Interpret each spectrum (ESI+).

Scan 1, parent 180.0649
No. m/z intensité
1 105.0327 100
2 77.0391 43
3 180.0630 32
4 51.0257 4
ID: Composition C9H10NO3+; not identified further. Class: Benzene and substituted derivatives. Retention time: 0.4 min.
Assigned peaks: 77.0391 C6H5+; 105.0327 C7H5O+

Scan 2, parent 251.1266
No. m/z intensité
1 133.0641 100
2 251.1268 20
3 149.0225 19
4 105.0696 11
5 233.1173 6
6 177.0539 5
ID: Ion C14H19O4+, likely [M+H]+ of C14H18O4; structure open. Class: Benzene and substituted derivatives. Retention time: 0.9 min.
Assigned peaks: 105.0696 C8H9+; 133.0641 C9H9O+; 149.0225 C8H5O3+; 177.0539 C10H9O3+; 233.1173 C14H17O3+; 251.1268 C14H19O4+ precursor

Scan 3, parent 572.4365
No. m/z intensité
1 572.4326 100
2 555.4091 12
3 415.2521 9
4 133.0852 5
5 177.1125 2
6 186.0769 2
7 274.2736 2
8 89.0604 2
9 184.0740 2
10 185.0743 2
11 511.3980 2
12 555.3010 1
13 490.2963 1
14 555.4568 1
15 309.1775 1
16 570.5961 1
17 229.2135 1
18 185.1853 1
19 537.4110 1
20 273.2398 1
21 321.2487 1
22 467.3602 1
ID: Ion C28H62NO10+, likely [M+NH4]+ of C28H58O10; structure open. Class: Organooxygen compounds. Retention time: 1.1 min.
Ranked candidates for C28H58O10 [M+NH4]+: CCCCCCCCCCOCCOCCOCCOCCOCCOCCOCCOCCOCCO (52%); CC(C)CCCCCCCOCCOCCOCCOCCOCCOCCOCCOCCOCCO (6%); none of these (42%)
Assigned peaks: 89.0604 C4H9O2+; 133.0852 C6H13O3+; 177.1125 C8H17O4+; 184.0740 C9H12O4+•; 186.0769 C8H12NO4+; 274.2736 C16H36NO2+; 415.2521 C18H39O10+; 555.4091 C28H59O10+; 572.4326 C28H62NO10+ precursor

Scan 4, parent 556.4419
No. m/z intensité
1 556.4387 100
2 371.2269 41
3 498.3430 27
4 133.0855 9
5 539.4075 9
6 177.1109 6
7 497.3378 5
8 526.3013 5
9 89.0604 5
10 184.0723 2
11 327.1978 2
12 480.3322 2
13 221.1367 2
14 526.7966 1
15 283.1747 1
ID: Ion C28H62NO9+, likely [M+NH4]+ of C28H58O9; structure open. Retention time: 1.6 min.
Ranked candidates for C28H58O9 [M+NH4]+: Octaethylene glycol monododecyl ether, CCCCCCCCCCCCOCCOCCOCCOCCOCCOCCOCCOCCO (48%); CCCCCCCCCCC(C)OCCOCCOCCOCCOCCOCCOCCOCCO (in silico) (5%); CC(C)CC(C)CC(CC(C)C)OCCOCCOCCOCCOCCOCCOCCOCCO (4%); none of these (43%)
Assigned peaks: 89.0604 C4H9O2+; 133.0855 C6H13O3+; 177.1109 C8H17O4+; 221.1367 C10H21O5+; 371.2269 C16H35O9+; 556.4387 C28H62NO9+ precursor

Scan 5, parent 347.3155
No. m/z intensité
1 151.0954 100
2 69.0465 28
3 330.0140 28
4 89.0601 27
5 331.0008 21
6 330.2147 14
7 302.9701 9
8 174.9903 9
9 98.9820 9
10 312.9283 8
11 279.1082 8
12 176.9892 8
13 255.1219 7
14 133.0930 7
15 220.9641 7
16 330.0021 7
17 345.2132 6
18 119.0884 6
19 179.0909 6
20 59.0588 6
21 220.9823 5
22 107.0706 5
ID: Composition C20H43O4+; not identified further. This ion alone may not settle the call. Retention time: 2.7 min.
Assigned peaks: 107.0706 C4H11O3+; 151.0954 C6H15O4+

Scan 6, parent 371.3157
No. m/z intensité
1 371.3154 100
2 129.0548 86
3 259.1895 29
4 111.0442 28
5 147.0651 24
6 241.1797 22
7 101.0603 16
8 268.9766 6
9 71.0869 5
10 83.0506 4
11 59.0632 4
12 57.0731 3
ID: Composition C22H43O4+; not identified further. Class: Fatty Acyls. Retention time: 3.5 min.
Assigned peaks: 101.0603 C5H9O2+; 111.0442 C6H7O2+; 129.0548 C6H9O3+; 147.0651 C6H11O4+; 241.1797 C14H25O3+; 259.1895 C14H27O4+; 371.3154 C22H43O4+ precursor

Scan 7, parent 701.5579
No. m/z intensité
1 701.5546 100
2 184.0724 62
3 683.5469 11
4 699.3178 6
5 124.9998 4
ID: SM 34:2;O2, C39H77N2O6P, [M+H]+; sphingomyelin by its class-specific fragments. Retention time: 5.3 min.
Assigned peaks: 124.9998 C2H6O4P+; 184.0724 C5H15NO4P+; 683.5469 C39H76N2O5P+; 701.5546 C39H78N2O6P+ precursor

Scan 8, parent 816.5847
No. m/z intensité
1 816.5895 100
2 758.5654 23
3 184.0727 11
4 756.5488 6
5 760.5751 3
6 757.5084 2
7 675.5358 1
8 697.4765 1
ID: Ion C48H83NO7P+, likely [M+H]+ of C48H82NO7P; structure open. Class: Glycerophospholipids. Retention time: 6.6 min.
Assigned peaks: 184.0727 C5H15NO4P+; 756.5488 C46H77O6P+•; 758.5654 C46H79O6P+•; 760.5751 C46H81O6P+•; 816.5895 C48H83NO7P+ precursor

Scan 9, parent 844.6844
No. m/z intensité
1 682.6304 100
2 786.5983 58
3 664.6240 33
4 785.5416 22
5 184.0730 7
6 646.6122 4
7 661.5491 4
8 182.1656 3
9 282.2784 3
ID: Ion C48H94NO10+, likely [M+H]+ of C48H93NO10; structure open. Retention time: 7.6 min.
Assigned peaks: 646.6122 C42H80NO3+; 664.6240 C42H82NO4+; 682.6304 C42H84NO5+

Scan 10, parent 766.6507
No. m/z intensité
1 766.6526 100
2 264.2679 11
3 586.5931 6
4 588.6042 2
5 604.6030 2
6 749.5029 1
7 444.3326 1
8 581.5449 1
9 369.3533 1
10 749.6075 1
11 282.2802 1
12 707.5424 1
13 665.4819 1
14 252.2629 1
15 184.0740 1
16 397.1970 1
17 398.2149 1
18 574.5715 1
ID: Ion C46H88NO7+, likely [M+H-H2O]+ of C46H89NO8; structure open. Retention time: 8.0 min.
Assigned peaks: 264.2679 C18H34N+; 282.2802 C18H36NO+; 369.3533 C27H45+; 444.3326 C24H46NO6+; 586.5931 C40H76NO+; 588.6042 C40H78NO+; 604.6030 C40H78NO2+; 766.6526 C46H88NO7+ precursor

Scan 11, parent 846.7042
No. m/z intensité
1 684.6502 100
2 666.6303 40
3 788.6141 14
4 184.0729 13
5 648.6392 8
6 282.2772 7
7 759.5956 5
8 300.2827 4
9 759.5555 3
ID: Ion C48H96NO10+, likely [M+H]+ of C48H95NO10; structure open. Class: Sphingolipids. Retention time: 8.1 min.
Assigned peaks: 184.0729 C9H12O4+•; 282.2772 C18H36NO+; 666.6303 C46H82O2+•; 684.6502 C42H86NO5+; 759.5956 C43H83O10+

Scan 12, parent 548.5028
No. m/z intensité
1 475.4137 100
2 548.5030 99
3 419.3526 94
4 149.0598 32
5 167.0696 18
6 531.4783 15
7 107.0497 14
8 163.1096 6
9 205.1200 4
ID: Composition C35H66NO3+; not identified further. Class: Fatty Acyls. Retention time: 8.3 min.
Assigned peaks: 107.0497 C7H7O+; 149.0598 C9H9O2+; 167.0696 C9H11O3+; 419.3526 C27H47O3+; 475.4137 C31H55O3+; 531.4783 C35H63O3+; 548.5030 C35H66NO3+ precursor

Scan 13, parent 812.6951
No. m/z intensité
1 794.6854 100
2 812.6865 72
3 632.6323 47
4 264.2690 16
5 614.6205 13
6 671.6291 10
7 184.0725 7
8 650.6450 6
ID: [M+H]+ of C48H93NO8. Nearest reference: HexCer 18:1;O2/24:0; the fit is partial. Compound class: hexosylceramide. Retention time: 8.5 min.
Assigned peaks: 264.2690 C18H34N+; 632.6323 C42H82NO2+; 794.6854 C48H92NO7+

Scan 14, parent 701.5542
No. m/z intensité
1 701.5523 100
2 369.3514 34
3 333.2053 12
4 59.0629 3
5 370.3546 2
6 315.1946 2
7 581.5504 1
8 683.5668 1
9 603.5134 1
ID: Composition C47H73O4+; not identified further. Class: Steroids and steroid derivatives. Retention time: 8.6 min.
Assigned peaks: 315.1946 C20H27O3+; 333.2053 C20H29O4+; 369.3514 C27H45+; 701.5523 C47H73O4+ precursor

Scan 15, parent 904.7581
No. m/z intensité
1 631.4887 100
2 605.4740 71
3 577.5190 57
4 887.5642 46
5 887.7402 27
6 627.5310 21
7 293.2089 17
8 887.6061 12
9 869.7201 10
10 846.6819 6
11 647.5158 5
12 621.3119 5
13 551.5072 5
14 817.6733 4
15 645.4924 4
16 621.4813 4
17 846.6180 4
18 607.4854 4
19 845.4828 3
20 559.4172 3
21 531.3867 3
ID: Best ion formula, uncertain: C55H102NO8+. Retention time: 9.1 min.
Assigned peaks: 577.5190 C37H69O4+; 605.4740 C37H65O6+; 627.5310 C41H71O4+; 631.4887 C39H67O6+; 846.6819 C51H92NO8+; 869.7201 C55H97O7+

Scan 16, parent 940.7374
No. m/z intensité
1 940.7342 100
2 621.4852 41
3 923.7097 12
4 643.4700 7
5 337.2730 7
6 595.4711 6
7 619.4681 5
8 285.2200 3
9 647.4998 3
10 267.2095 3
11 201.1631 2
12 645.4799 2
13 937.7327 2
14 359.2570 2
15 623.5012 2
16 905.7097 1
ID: Level 3: TG 58:12 | C61H94O6 | [M+NH4]+. Sum composition; the individual chains are not resolved. Retention time: 9.6 min.
Assigned peaks: 201.1631 C15H21+; 267.2095 C20H27+; 285.2200 C20H29O+; 337.2730 C21H37O3+; 595.4711 C39H63O4+; 619.4681 C41H63O4+; 621.4852 C41H65O4+; 643.4700 C43H63O4+; 647.4998 C43H67O4+; 923.7097 C61H95O6+; 940.7342 C61H98NO6+ precursor

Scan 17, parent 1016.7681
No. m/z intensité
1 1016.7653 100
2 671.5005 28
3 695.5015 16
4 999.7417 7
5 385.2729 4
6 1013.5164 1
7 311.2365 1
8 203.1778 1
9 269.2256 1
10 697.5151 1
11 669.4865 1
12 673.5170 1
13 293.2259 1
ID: Ion C67H102NO6+, likely [M+NH4]+ of C67H98O6; structure open. Retention time: 9.8 min.
Assigned peaks: 269.2256 C20H29+; 311.2365 C22H31O+; 385.2729 C25H37O3+; 671.5005 C45H67O4+; 695.5015 C47H67O4+; 999.7417 C67H99O6+; 1016.7653 C67H102NO6+ precursor

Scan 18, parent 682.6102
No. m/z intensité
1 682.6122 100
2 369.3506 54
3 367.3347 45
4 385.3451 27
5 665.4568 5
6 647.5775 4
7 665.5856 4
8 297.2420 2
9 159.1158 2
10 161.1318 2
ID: [M+NH4]+ of CE 18:2;O, C45H76O3. Retention time: 9.9 min.
Assigned peaks: 297.2420 C18H33O3+; 367.3347 C27H43+; 369.3506 C27H45+; 385.3451 C27H45O+; 647.5775 C45H75O2+; 665.5856 C45H77O3+; 682.6122 C45H80NO3+ precursor

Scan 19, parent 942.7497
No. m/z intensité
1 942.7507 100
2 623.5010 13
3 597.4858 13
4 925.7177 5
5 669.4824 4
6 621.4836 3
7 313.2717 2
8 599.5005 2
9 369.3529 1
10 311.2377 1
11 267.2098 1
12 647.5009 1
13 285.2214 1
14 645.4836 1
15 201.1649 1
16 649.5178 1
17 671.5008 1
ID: Composition C61H100NO6+; not identified further. Class: Glycerolipids. Retention time: 9.9 min.
Assigned peaks: 201.1649 C15H21+; 267.2098 C20H27+; 285.2214 C20H29O+; 311.2377 C22H31O+; 313.2717 C19H37O3+; 369.3529 C27H45+; 597.4858 C39H65O4+; 599.5005 C39H67O4+; 621.4836 C41H65O4+; 623.5010 C41H67O4+; 645.4836 C43H65O4+; 647.5009 C43H67O4+; 649.5178 C43H69O4+; 942.7507 C61H100NO6+ precursor

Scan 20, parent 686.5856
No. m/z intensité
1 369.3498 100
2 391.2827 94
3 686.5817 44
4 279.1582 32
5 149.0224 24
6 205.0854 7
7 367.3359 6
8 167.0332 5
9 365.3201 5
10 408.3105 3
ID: [M+NH4]+ of CE 20:6, C47H72O2 (rule-based lipid annotation). Double-bond position and branching are not determined. Retention time: 10.3 min.
Assigned peaks: 365.3201 C27H41+; 367.3359 C27H43+; 369.3498 C27H45+; 686.5817 C47H76NO2+ precursor

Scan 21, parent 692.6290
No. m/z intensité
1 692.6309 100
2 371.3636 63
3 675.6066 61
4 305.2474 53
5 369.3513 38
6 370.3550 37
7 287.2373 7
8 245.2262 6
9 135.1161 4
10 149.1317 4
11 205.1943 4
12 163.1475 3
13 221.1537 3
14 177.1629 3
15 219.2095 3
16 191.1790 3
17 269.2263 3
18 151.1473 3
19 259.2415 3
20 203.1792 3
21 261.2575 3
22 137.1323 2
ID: cholesteryl ester; CE 20:3; C47H78O2; [M+NH4]+. Retention time: 10.7 min.
Assigned peaks: 135.1161 C10H15+; 149.1317 C11H17+; 151.1473 C11H19+; 163.1475 C12H19+; 177.1629 C13H21+; 191.1790 C14H23+; 203.1792 C15H23+; 205.1943 C15H25+; 219.2095 C16H27+; 221.1537 C14H21O2+; 245.2262 C18H29+; 259.2415 C19H31+; 261.2575 C19H33+; 269.2263 C20H29+; 287.2373 C20H31O+; 305.2474 C20H33O2+; 369.3513 C27H45+; 675.6066 C47H79O2+; 692.6309 C47H82NO2+ precursor

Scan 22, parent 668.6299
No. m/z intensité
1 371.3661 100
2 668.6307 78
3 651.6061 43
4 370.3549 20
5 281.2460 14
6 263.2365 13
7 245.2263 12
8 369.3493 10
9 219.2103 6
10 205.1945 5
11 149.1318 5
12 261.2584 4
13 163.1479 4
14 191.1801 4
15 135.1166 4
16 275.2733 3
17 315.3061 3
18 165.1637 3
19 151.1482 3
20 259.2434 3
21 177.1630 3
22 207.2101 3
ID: Ion C45H82NO2+, likely [M+NH4]+ of C45H78O2; structure open. Class: Steroids and steroid derivatives. Retention time: 10.9 min.
Ranked candidates for C45H78O2 [M+NH4]+: CCCCCC=CCC=CCCCCCCCC(=O)OC1CCC2(C)C(CCC3C2CCC2(C)C(C(C)CCCC(C)C)CCC32)C1 (43%); CCCCCC=CCC=CCCCCCCCC(=O)OCC(C)CCCC(C)C1CCC2C3CCC4CCCCC4(C)C3CCC12C (11%); CCCCCC=CCC=CCCCCCCCC(=O)OC1CCCC2CCC3C4CCC(C(C)CCCC(C)C)C4(C)CCC3C21C (3%); CCC=CCCC=CCCCCCCCCCC(=O)OC1CCC2C(CCC3C2CCC2C(C(C)CCC(CC)C(C)C)CCC23)C1 (3%); none of these (40%)
Assigned peaks: 149.1318 C11H17+; 205.1945 C15H25+; 219.2103 C16H27+; 245.2263 C18H29+; 261.2584 C19H33+; 263.2365 C18H31O+; 281.2460 C18H33O2+; 369.3493 C27H45+; 371.3661 C27H47+; 651.6061 C45H79O2+; 668.6307 C45H82NO2+ precursor

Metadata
Species: Mus musculus
Study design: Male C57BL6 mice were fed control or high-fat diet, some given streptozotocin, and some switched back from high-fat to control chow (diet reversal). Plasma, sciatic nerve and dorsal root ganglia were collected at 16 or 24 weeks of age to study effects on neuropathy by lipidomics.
Sample: time: 16 weeks of age; treatment: high-fat diet; material: plasma; strain: C57BL/6
Title: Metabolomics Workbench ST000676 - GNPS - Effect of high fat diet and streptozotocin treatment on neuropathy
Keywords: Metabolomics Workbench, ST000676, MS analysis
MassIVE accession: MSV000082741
